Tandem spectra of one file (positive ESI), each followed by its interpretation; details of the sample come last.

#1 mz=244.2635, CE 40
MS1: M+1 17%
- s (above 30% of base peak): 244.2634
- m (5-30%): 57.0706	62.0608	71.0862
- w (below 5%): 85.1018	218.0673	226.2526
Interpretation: Ion formula C15H34NO+; adduct and structure open. Eluted at 6.9 min.
Peak formulas, by exact mass: 244.2634 = precursor; 226.2526 = C15H32N+; 85.1018 = C6H13+; 71.0862 = C5H11+; 62.0608 = C2H8NO+; 57.0706 = C4H9+

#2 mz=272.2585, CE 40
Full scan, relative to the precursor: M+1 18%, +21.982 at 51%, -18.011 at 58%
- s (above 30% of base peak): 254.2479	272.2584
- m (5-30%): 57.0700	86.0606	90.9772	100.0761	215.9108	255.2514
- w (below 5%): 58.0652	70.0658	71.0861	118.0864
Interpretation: Ion C16H34NO2+, likely [M+H]+ of C16H33NO2; structure open. Eluted at 6.7 min.
Peak formulas, by exact mass: 272.2584 = precursor; 254.2479 = C16H32NO+; 118.0864 = C5H12NO2+; 100.0761 = C5H10NO+; 86.0606 = C4H8NO+; 58.0652 = C3H8N+; 57.0700 = C4H9+
Possible structures for C16H33NO2 [M+H]+ (probability): CCCCCCCCCCCCN1CCOC(O)C1 (in silico) 0.11; something else 0.89

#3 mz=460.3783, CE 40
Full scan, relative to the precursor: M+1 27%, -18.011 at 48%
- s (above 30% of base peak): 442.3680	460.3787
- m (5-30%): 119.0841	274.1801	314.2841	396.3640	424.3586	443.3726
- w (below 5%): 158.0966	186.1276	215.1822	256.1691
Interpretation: Ion C29H50NO3+, likely [M+H]+ of C29H49NO3; structure open. Eluted at 6.7 min.
Peak formulas, by exact mass: 460.3787 = precursor; 442.3680 = C29H48NO2+; 424.3586 = C29H46NO+; 396.3640 = C28H46N+; 314.2841 = C22H36N+; 274.1801 = C17H24NO2+

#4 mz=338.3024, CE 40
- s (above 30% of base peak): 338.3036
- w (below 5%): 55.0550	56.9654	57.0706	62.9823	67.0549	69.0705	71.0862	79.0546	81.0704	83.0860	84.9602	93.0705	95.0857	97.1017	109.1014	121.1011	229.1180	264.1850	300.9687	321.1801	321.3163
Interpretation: Ion formula C19H41NNaO2+; adduct and structure open. Another ion of the same compound would help confirm this. Eluted at 7.5 min.
Peak formulas, by exact mass: 338.3036 = precursor; 121.1011 = C9H13+; 109.1014 = C8H13+; 97.1017 = C7H13+; 95.0857 = C7H11+; 93.0705 = C7H9+; 83.0860 = C6H11+; 81.0704 = C6H9+; 79.0546 = C6H7+; 71.0862 = C5H11+; 69.0705 = C5H9+; 67.0549 = C5H7+; 57.0706 = C4H9+; 55.0550 = C4H7+

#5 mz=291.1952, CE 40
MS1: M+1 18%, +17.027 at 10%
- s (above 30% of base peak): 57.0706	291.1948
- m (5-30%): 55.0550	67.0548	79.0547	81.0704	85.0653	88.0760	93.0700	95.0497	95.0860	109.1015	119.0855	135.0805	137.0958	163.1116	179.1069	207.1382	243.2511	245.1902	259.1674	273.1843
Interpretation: Ion formula C18H27O3+; adduct and structure open. Eluted at 6.7 min.
Peak formulas, by exact mass: 291.1948 = precursor; 245.1902 = C17H25O+; 207.1382 = C13H19O2+; 179.1069 = C11H15O2+; 163.1116 = C11H15O+; 137.0958 = C9H13O+; 135.0805 = C9H11O+; 119.0855 = C9H11+; 109.1015 = C8H13+; 95.0860 = C7H11+; 95.0497 = C6H7O+; 93.0700 = C7H9+; 85.0653 = C5H9O+; 81.0704 = C6H9+; 79.0547 = C6H7+; 67.0548 = C5H7+; 57.0706 = C4H9+; 55.0550 = C4H7+

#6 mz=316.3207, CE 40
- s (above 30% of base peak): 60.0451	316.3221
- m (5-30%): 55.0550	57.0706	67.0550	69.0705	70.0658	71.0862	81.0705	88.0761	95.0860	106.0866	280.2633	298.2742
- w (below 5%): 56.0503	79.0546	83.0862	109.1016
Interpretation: Ion formula C19H42NO2+; adduct and structure open. Eluted at 7.4 min.
Peak formulas, by exact mass: 316.3221 = precursor; 95.0860 = C7H11+; 83.0862 = C6H11+; 81.0705 = C6H9+; 71.0862 = C5H11+; 69.0705 = C5H9+; 67.0550 = C5H7+; 57.0706 = C4H9+; 55.0550 = C4H7+

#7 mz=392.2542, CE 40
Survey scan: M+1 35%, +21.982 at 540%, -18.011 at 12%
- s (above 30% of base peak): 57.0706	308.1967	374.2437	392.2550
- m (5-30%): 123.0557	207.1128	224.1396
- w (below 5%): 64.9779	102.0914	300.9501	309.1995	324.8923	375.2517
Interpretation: Ion C21H34N3O4+, likely [M+H]+ of C21H33N3O4; structure open. Eluted at 6.8 min.
Peak formulas, by exact mass: 392.2550 = precursor; 374.2437 = C21H32N3O3+; 308.1967 = C16H26N3O3+; 224.1396 = C11H18N3O2+; 207.1128 = C11H15N2O2+; 123.0557 = C6H7N2O+; 102.0914 = C5H12NO+; 57.0706 = C4H9+
Possible structures for C21H33N3O4 [M+H]+ (probability): CC(C)(C)C(=O)Nc1cc(NC(=O)C(C)(C)C)c(O)c(NC(=O)C(C)(C)C)c1 (in silico) 0.19; something else 0.81

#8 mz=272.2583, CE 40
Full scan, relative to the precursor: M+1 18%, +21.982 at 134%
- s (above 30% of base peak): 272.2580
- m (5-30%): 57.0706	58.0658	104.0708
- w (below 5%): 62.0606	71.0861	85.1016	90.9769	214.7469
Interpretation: Ion formula C16H34NO2+; adduct and structure open. Eluted at 7.3 min.
Peak formulas, by exact mass: 272.2580 = precursor; 104.0708 = C4H10NO2+; 85.1016 = C6H13+; 71.0861 = C5H11+; 58.0658 = C3H8N+; 57.0706 = C4H9+

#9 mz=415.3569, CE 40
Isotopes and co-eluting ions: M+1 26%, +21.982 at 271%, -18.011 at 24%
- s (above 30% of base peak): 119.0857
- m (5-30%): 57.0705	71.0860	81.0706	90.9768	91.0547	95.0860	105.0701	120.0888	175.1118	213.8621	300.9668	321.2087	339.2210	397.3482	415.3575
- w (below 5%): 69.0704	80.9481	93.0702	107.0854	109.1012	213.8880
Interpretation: Ion formula C28H47O2+; adduct and structure open. Eluted at 7.4 min.
Peak formulas, by exact mass: 415.3575 = precursor; 397.3482 = C28H45O+; 175.1118 = C12H15O+; 119.0857 = C9H11+; 109.1012 = C8H13+; 107.0854 = C8H11+; 105.0701 = C8H9+; 95.0860 = C7H11+; 93.0702 = C7H9+; 91.0547 = C7H7+; 81.0706 = C6H9+; 71.0860 = C5H11+; 69.0704 = C5H9+; 57.0705 = C4H9+

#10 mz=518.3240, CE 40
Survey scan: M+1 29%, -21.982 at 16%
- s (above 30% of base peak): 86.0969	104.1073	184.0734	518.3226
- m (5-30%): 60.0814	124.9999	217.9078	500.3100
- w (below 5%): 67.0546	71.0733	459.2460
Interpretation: Ion formula C26H49NO7P+; adduct and structure open. Eluted at 7.3 min.
Peak formulas, by exact mass: 518.3226 = precursor; 184.0734 = C5H15NO4P+; 124.9999 = C2H6O4P+; 104.1073 = C5H14NO+; 86.0969 = C5H12N+; 60.0814 = C3H10N+

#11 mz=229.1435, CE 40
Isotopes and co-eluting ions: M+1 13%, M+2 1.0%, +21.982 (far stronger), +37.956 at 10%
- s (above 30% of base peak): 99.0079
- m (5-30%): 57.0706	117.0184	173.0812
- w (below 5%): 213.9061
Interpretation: Ion C12H21O4+, likely [M+H]+ of C12H20O4; structure open. Class: Fatty Acyls. Eluted at 7.0 min.
Peak formulas, by exact mass: 173.0812 = C8H13O4+; 117.0184 = C4H5O4+; 99.0079 = C4H3O3+; 57.0706 = C4H9+
Possible structures for C12H20O4 [M+H]+ (probability): bis(2-methylpropyl) (E)-but-2-enedioate, CC(C)COC(=O)C=CC(=O)OCC(C)C 0.30; Dibutyl maleate, CCCCOC(=O)C=CC(=O)OCCCC 0.29; bis(2-methylpropyl) 2-methylidenepropanedioate, C=C(C(=O)OCC(C)C)C(=O)OCC(C)C 0.05; something else 0.36

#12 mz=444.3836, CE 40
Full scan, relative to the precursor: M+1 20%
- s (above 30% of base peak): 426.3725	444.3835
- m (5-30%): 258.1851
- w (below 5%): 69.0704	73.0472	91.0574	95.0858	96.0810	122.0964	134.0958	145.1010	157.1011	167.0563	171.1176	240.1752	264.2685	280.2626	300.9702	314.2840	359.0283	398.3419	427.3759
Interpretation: Tentative composition C29H50NO2+. Eluted at 7.3 min.
Peak formulas, by exact mass: 444.3835 = precursor; 426.3725 = C29H48NO+; 398.3419 = C27H44NO+; 314.2840 = C22H36N+; 264.2685 = C18H34N+; 258.1851 = C17H24NO+; 240.1752 = C17H22N+; 171.1176 = C13H15+; 157.1011 = C12H13+; 145.1010 = C11H13+; 134.0958 = C9H12N+; 122.0964 = C8H12N+; 96.0810 = C6H10N+; 69.0704 = C5H9+

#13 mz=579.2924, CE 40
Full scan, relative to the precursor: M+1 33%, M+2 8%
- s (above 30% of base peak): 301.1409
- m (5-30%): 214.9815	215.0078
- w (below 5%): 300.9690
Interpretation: Ion formula C32H44NaO8+; adduct and structure open. Eluted at 7.5 min.
Peak formulas, by exact mass: 301.1409 = C16H22NaO4+; 214.9815 = C5H4NaO8+

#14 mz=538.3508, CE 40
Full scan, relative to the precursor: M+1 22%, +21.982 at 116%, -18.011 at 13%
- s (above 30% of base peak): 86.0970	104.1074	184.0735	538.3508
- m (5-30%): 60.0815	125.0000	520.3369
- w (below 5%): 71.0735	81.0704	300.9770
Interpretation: [M+H]+ of LPC 18:1;O, C26H52NO8P. Eluted at 7.5 min.
Peak formulas, by exact mass: 538.3508 = precursor; 184.0735 = C5H15NO4P+; 125.0000 = C2H6O4P+; 104.1074 = C5H14NO+; 86.0970 = C5H12N+; 60.0815 = C3H10N+

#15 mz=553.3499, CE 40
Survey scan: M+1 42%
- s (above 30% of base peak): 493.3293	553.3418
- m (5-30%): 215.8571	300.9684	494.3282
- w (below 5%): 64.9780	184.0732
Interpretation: Ion C32H50NaO6+, likely [M+Na]+ of C32H50O6; structure open. Eluted at 6.8 min.
Peak formulas, by exact mass: 493.3293 = C30H46NaO4+

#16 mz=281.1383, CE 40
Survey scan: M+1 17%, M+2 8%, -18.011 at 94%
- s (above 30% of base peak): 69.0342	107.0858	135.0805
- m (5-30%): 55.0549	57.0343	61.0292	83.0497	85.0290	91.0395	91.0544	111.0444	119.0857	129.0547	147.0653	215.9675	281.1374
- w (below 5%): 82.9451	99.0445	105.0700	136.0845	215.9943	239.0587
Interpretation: Ion formula C15H21O5+; adduct and structure open. Eluted at 6.7 min.
Peak formulas, by exact mass: 281.1374 = precursor; 147.0653 = C6H11O4+; 135.0805 = C9H11O+; 129.0547 = C6H9O3+; 119.0857 = C9H11+; 111.0444 = C6H7O2+; 107.0858 = C8H11+; 99.0445 = C5H7O2+; 91.0544 = C7H7+; 91.0395 = C3H7O3+; 85.0290 = C4H5O2+; 83.0497 = C5H7O+; 69.0342 = C4H5O+; 61.0292 = C2H5O2+; 57.0343 = C3H5O+; 55.0549 = C4H7+
Possible structures for C15H22O6 [M+H-H2O]+ (probability): Cc1ccc(C2OC(CO)C(O)C(C(O)CO)O2)cc1C 0.27; Cc1ccc(C2OCC(O)C(C(O)C(O)CO)O2)cc1C 0.09; Cc1ccc(C2OCC(O)C(C(O)C(O)CO)O2)c(C)c1 0.07; something else 0.57

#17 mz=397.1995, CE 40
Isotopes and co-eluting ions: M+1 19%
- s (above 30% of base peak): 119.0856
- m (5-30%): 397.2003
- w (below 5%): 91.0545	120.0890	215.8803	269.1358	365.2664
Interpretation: Ion formula C24H29O5+; adduct and structure open. Eluted at 6.7 min.
Peak formulas, by exact mass: 397.2003 = precursor; 119.0856 = C9H11+
Possible structures for C24H30O6 [M+H-H2O]+ (probability): Dimethyldibenzylidene sorbitol, Cc1ccc(C2OC3COC(c4ccc(C)c(C)c4)OC3C(C(O)CO)O2)cc1C 0.21; Cc1ccc(C)c(C2OC3COC(c4cc(C)ccc4C)OC3C(C(O)CO)O2)c1 0.07; something else 0.72

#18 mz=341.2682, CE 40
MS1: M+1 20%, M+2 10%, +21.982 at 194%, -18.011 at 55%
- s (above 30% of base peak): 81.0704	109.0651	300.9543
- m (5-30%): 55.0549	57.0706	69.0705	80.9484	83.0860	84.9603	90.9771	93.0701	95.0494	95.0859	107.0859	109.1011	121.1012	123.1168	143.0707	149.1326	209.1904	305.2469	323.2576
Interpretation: Ion formula C20H37O4+; adduct and structure open. Eluted at 7.0 min.
Peak formulas, by exact mass: 323.2576 = C20H35O3+; 305.2469 = C20H33O2+; 209.1904 = C14H25O+; 149.1326 = C11H17+; 143.0707 = C7H11O3+; 123.1168 = C9H15+; 121.1012 = C9H13+; 109.1011 = C8H13+; 109.0651 = C7H9O+; 107.0859 = C8H11+; 95.0859 = C7H11+; 95.0494 = C6H7O+; 93.0701 = C7H9+; 83.0860 = C6H11+; 81.0704 = C6H9+; 69.0705 = C5H9+; 57.0706 = C4H9+; 55.0549 = C4H7+

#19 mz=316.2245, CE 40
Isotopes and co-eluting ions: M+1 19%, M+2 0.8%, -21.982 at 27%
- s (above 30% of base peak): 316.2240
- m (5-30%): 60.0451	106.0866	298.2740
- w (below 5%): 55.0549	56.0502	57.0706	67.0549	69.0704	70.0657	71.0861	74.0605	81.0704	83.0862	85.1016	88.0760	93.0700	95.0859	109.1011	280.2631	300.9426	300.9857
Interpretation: Ion formula C18H31NNaO2+; adduct and structure open. Another ion of the same compound would help confirm this. Eluted at 7.3 min.
Peak formulas, by exact mass: 316.2240 = precursor; 106.0866 = C4H12NO2+; 95.0859 = C7H11+; 93.0700 = C7H9+; 88.0760 = C4H10NO+; 85.1016 = C6H13+; 83.0862 = C6H11+; 81.0704 = C6H9+; 71.0861 = C5H11+; 70.0657 = C4H8N+; 69.0704 = C5H9+; 67.0549 = C5H7+; 60.0451 = C2H6NO+; 57.0706 = C4H9+; 56.0502 = C3H6N+

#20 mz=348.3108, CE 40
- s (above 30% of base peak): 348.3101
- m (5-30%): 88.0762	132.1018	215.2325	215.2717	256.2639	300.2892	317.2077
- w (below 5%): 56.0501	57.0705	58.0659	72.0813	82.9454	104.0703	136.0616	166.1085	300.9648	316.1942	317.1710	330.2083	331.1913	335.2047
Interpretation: Ion formula C19H42NO4+; adduct and structure open. Eluted at 7.0 min.
Peak formulas, by exact mass: 348.3101 = precursor; 300.2892 = C18H38NO2+; 256.2639 = C16H34NO+; 166.1085 = C6H16NO4+; 136.0616 = C4H10NO4+; 132.1018 = C6H14NO2+; 104.0703 = C4H10NO2+; 88.0762 = C4H10NO+; 72.0813 = C4H10N+; 58.0659 = C3H8N+; 57.0705 = C4H9+; 56.0501 = C3H6N+

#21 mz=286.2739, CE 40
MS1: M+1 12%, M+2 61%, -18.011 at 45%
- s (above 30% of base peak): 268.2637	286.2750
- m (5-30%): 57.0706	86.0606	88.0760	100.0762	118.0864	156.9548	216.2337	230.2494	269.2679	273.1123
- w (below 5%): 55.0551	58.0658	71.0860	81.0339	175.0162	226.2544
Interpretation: Ion C17H36NO2+, likely [M+H]+ of C17H35NO2; structure open. Eluted at 6.9 min.
Peak formulas, by exact mass: 286.2750 = precursor; 268.2637 = C17H34NO+; 230.2494 = C14H32NO+; 216.2337 = C13H30NO+; 118.0864 = C5H12NO2+; 100.0762 = C5H10NO+; 88.0760 = C4H10NO+; 86.0606 = C4H8NO+; 81.0339 = C5H5O+; 58.0658 = C3H8N+; 57.0706 = C4H9+

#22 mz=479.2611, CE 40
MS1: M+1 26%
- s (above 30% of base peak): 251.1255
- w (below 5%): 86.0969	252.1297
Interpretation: Ion formula C24H40NaO8+; adduct and structure open. Eluted at 7.0 min.
Peak formulas, by exact mass: 251.1255 = C12H20NaO4+

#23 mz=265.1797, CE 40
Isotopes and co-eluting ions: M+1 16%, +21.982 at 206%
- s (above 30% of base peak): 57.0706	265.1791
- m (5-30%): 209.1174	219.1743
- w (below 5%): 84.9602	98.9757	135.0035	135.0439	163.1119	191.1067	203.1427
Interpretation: Ion formula C16H25O3+; adduct and structure open. Eluted at 6.8 min.
Peak formulas, by exact mass: 265.1791 = precursor; 219.1743 = C15H23O+; 209.1174 = C12H17O3+; 203.1427 = C14H19O+; 191.1067 = C12H15O2+; 163.1119 = C11H15O+; 135.0439 = C8H7O2+; 57.0706 = C4H9+

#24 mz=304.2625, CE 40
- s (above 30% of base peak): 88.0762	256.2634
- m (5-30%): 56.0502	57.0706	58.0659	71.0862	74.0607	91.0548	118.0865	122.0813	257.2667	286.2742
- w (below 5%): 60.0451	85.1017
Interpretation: Ion formula C18H35NNaO+; adduct and structure open. Another ion of the same compound would help confirm this. Eluted at 7.0 min.
Peak formulas, by exact mass: 256.2634 = C16H34NO+; 91.0548 = C7H7+; 88.0762 = C4H10NO+; 74.0607 = C3H8NO+; 71.0862 = C5H11+; 58.0659 = C3H8N+; 57.0706 = C4H9+; 56.0502 = C3H6N+

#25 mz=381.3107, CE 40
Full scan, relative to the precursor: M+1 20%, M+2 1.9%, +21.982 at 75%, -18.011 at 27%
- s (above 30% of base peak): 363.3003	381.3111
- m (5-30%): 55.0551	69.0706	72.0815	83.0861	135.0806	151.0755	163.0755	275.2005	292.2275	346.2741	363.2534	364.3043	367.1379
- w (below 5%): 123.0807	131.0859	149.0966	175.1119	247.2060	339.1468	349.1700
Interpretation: Tentative composition C22H41N2O3+. Eluted at 6.8 min.
Peak formulas, by exact mass: 381.3111 = precursor; 363.3003 = C22H39N2O2+; 346.2741 = C22H36NO2+; 292.2275 = C18H30NO2+; 175.1119 = C12H15O+; 163.0755 = C10H11O2+; 151.0755 = C9H11O2+; 149.0966 = C10H13O+; 135.0806 = C9H11O+; 131.0859 = C10H11+; 123.0807 = C8H11O+; 83.0861 = C6H11+; 72.0815 = C4H10N+; 69.0706 = C5H9+; 55.0551 = C4H7+

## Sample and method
Sample origin: Triticum aestivum
Acquired on: Thermo Q Exactive HF-X Orbitrap
Method: positive polarity, C18
Material: grain
Strain: Zhengmai 7698
Extract: 80% methanol
This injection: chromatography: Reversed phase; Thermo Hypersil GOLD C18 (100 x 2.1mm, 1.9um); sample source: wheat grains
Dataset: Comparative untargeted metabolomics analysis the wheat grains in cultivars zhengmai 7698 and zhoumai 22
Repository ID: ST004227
